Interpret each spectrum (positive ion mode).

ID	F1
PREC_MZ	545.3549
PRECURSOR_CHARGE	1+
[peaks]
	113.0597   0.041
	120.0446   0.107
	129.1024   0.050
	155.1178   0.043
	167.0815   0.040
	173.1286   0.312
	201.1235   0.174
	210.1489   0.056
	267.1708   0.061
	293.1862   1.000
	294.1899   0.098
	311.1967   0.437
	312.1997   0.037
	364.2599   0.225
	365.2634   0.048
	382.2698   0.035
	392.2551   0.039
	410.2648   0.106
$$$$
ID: C26H49N4O8+; most likely C26H48N4O8 as [M+H]+. No structure assigned. Observed at 5.2 min.
Chance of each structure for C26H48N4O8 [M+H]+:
  CCCCCCCC(=O)NC(C(=O)NC(C(=O)NC(C(=O)NC(C(=O)O)C(C)C)C(C)C)C(C)O)C(C)O (in silico): 12%
  none of these: 88%

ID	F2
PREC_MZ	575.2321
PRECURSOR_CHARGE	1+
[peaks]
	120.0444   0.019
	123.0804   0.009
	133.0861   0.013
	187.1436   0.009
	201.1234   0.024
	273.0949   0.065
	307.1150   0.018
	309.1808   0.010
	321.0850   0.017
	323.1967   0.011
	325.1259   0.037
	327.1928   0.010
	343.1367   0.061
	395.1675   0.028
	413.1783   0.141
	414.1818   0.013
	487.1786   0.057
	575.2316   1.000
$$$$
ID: C24H40NaO14+; most likely C24H40O14 as [M+Na]+. No structure assigned. Another ion of the same compound would help confirm this. Observed at 4.8 min.

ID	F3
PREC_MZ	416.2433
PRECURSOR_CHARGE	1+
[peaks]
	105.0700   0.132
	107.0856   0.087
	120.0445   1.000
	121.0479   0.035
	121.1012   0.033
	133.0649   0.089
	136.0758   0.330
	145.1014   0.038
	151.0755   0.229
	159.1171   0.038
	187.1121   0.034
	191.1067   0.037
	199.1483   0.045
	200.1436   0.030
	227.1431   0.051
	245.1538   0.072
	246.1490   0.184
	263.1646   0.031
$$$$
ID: Tentative composition C24H34NO5+. Observed at 5.1 min.

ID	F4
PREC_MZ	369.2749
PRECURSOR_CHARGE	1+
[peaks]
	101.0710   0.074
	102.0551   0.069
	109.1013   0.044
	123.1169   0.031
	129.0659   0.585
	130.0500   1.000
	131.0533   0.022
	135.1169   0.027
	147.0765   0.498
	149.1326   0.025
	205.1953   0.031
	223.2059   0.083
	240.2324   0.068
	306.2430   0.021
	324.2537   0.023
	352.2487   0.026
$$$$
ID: Ion formula C20H37N2O4+; adduct and structure open. Class: Carboxylic acids and derivatives. Observed at 5.1 min.

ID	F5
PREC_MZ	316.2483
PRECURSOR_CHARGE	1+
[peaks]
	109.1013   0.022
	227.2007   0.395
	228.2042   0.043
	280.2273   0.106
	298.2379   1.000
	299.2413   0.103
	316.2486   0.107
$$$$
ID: Ion formula C17H34NO4+; adduct and structure open. Observed at 5.1 min.

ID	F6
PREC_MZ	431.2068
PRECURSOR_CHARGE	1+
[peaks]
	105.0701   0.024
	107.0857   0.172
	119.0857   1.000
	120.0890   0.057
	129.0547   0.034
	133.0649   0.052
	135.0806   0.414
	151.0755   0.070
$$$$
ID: Ion formula C24H31O7+; adduct and structure open. Observed at 4.9 min.

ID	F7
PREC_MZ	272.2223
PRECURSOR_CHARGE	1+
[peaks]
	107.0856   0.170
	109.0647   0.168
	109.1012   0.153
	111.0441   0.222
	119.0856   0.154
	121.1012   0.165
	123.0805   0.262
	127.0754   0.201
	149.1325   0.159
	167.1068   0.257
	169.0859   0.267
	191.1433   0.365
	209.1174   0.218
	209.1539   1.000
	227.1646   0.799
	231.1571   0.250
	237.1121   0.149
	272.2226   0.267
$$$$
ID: C15H30NO3+; most likely C15H26O3 as [M+NH4]+. No structure assigned. Observed at 5.0 min.

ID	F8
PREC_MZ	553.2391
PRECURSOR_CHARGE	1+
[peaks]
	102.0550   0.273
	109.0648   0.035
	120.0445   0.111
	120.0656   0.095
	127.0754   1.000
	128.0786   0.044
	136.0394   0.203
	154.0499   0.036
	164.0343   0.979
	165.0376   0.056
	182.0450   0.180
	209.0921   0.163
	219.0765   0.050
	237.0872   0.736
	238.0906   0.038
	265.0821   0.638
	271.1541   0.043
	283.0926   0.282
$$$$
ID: Ion formula C26H37N2O11+; adduct and structure open. Observed at 4.9 min.

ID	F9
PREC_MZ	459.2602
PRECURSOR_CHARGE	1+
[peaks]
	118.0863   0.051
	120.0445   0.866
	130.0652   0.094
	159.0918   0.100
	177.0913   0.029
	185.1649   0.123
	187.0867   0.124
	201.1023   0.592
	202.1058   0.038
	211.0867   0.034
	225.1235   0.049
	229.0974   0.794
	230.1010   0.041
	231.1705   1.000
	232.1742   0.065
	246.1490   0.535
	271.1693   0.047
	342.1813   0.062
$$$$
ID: C24H35N4O5+; most likely C24H34N4O5 as [M+H]+. No structure assigned. Class: Carboxylic acids and derivatives. Observed at 4.8 min.
Chance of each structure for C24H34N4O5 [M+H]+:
  CC(=O)NC(Cc1c[nH]c2ccccc12)C(=O)NC(CC(C)C)C(=O)NC(C(=O)O)C(C)C (in silico): 13%
  none of these: 87%

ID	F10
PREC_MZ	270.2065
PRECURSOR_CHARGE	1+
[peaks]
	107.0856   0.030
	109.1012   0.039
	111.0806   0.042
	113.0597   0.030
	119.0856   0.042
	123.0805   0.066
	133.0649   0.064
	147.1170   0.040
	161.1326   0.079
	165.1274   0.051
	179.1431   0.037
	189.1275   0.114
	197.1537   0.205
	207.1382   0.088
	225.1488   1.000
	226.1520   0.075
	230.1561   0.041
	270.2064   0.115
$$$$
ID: Ion formula C15H28NO3+; adduct and structure open. Observed at 4.9 min.

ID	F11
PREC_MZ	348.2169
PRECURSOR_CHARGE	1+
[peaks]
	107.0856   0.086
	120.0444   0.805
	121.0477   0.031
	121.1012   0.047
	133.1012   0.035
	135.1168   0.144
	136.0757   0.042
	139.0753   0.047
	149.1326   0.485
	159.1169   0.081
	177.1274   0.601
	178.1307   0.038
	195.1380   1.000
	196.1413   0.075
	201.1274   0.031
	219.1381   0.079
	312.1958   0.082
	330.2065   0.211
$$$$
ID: Ion formula C20H30NO4+; adduct and structure open. Observed at 4.8 min.

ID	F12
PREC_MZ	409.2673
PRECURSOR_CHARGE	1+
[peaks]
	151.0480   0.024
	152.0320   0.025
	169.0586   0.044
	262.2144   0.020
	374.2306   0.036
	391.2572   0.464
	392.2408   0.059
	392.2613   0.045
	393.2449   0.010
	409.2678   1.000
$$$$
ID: C20H38N2NaO5+; most likely C20H38N2O5 as [M+Na]+. No structure assigned. Observed at 5.1 min.

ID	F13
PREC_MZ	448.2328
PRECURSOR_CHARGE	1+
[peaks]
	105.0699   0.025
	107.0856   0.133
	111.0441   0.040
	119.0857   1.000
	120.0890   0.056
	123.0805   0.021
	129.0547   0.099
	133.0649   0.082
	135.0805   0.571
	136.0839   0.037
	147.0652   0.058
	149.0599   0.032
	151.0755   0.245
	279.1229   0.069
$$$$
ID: C24H34NO7+; most likely C24H30O7 as [M+NH4]+. No structure assigned. Observed at 4.9 min.

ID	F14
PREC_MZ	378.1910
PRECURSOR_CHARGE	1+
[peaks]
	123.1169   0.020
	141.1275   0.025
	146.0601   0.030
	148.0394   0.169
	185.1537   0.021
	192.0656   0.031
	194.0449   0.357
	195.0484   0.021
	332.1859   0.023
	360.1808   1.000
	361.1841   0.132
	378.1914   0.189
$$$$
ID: C20H28NO6+; most likely C20H27NO6 as [M+H]+. No structure assigned. Observed at 4.8 min.

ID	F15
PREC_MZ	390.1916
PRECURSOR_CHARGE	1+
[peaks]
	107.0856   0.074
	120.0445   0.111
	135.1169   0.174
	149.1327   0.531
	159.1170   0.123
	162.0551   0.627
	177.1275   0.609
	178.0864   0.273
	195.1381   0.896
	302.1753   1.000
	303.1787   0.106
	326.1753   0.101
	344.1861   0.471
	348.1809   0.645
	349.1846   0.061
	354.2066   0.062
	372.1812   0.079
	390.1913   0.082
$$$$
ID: C21H28NO6+; most likely C21H27NO6 as [M+H]+. No structure assigned. Observed at 4.9 min.

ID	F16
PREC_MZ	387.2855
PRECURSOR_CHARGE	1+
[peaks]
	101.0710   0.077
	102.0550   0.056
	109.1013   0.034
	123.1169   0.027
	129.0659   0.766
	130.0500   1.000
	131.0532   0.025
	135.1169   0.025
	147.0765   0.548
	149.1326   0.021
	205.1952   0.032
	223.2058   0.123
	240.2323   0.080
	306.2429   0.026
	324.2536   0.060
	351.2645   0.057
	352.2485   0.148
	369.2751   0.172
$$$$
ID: C20H39N2O5+; most likely C20H38N2O5 as [M+H]+. No structure assigned. Observed at 5.1 min.

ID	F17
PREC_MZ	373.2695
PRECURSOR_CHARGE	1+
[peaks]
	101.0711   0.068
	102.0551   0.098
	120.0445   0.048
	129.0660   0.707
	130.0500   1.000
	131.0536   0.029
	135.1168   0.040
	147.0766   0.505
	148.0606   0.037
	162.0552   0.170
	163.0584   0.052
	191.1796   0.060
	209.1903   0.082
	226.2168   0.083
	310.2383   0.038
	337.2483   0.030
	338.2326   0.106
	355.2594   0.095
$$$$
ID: C19H37N2O5+; most likely C19H36N2O5 as [M+H]+. No structure assigned. Observed at 4.9 min.

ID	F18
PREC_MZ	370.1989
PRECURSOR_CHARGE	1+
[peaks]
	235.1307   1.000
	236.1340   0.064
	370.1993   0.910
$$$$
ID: Ion formula C20H29NNaO4+; adduct and structure open. Observed at 4.8 min.

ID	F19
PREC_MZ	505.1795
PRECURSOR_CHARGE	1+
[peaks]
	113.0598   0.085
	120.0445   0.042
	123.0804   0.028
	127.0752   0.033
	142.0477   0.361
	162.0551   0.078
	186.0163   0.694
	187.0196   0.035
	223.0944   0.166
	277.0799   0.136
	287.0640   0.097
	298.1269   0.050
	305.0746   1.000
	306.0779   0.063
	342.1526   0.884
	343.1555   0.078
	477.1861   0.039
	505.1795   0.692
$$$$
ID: C22H30N2NaO10+; most likely C22H30N2O10 as [M+Na]+. No structure assigned. Observed at 4.9 min.

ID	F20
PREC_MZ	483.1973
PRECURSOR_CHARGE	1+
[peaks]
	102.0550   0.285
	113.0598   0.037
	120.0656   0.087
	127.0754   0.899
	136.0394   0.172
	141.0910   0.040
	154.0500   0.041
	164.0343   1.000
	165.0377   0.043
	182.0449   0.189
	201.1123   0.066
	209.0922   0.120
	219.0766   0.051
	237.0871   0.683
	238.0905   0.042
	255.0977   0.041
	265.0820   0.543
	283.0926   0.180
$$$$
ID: C22H31N2O10+; most likely C22H30N2O10 as [M+H]+. No structure assigned. Observed at 4.9 min.

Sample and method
Source: Streptomyces sp.
Acquired on: Q Exactive
Extract: methanol
Time: 14 days
Material: culture extract
Method: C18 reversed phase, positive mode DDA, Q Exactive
Medium: ISP-2 agar
Study: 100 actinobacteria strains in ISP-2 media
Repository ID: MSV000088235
